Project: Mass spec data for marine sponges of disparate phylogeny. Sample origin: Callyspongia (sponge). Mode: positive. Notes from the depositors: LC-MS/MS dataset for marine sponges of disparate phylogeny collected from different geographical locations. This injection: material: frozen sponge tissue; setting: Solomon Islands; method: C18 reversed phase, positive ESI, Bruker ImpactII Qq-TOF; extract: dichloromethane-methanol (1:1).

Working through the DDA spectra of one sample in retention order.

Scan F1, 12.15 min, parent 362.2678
strong (>30%): 195.173 [C13H23O+] 362.268 [C22H36NO3+ precursor]
medium (5-30%): 91.054 [C7H7+] 95.085 [C7H11+] 107.049 [C7H7O+] 107.085 [C8H11+] 145.064 [C10H9O+] 151.075 [C9H11O2+] 168.101 [C9H14NO2+] 196.177
weak (<5%): 93.069 [C7H9+] 155.010 194.049 360.289
Composition C22H36NO3+; not identified further. Likely class: Phenols. (p = 0.99)

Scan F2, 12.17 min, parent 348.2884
strong (>30%): 121.064 [C8H9O+] 348.289 [C22H38NO2+ precursor]
medium (5-30%): 93.070 [C7H9+] 103.054 [C8H7+] 122.068 138.091 [C8H12NO+]
weak (<5%): 71.085 77.039 85.101 91.054 [C7H7+] 139.094 228.232 346.237
Composition C22H38NO2+; not identified further. Likely class: Phenols. (p = 1.00)

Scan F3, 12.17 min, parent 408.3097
strong (>30%): 390.299 [C24H40NO3+] 408.310 [C24H42NO4+ precursor]
medium (5-30%): 81.070 [C6H9+] 95.085 [C7H11+] 107.085 [C8H11+] 109.101 [C8H13+] 121.101 [C9H13+] 123.116 [C9H15+] 135.116 [C10H15+] 149.132 [C11H17+] 247.241 [C18H31+] 275.237 [C19H31O+] 310.201 [C17H28NO4+] 391.303
C24H42NO4+; most likely C24H41NO4 as [M+H]+. No structure assigned. (p = 0.84)

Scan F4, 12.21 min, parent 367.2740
strong (>30%): 144.080 [C10H10N+] 367.274 [C24H35N2O+ precursor]
medium (5-30%): 81.070 [C6H9+] 95.085 [C7H11+] 109.101 [C8H13+] 119.085 [C9H11+] 145.083 155.010 159.090 161.107 [C10H13N2+]
weak (<5%): 133.100 147.116 207.175 311.211
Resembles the [M+H]+ spectrum of FA 16:1 amide of tryptamine (m/z 397.3213); the precursor differs by -C2H6. So [M+H]+ of C24H34N2O. The formula is firmer than the structure.

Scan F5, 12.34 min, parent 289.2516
strong (>30%): 81.070 [C6H9+] 93.070 [C7H9+] 95.085 [C7H11+] 105.069 [C8H9+] 107.085 [C8H11+] 109.101 [C8H13+] 119.085 [C9H11+] 121.101 [C9H13+] 123.116 [C9H15+] 135.116 [C10H15+] 147.116 [C11H15+] 271.241 [C20H31+] 287.235 289.252 [C20H33O+ precursor]
Composition C20H33O+; not identified further. (p = 1.00)
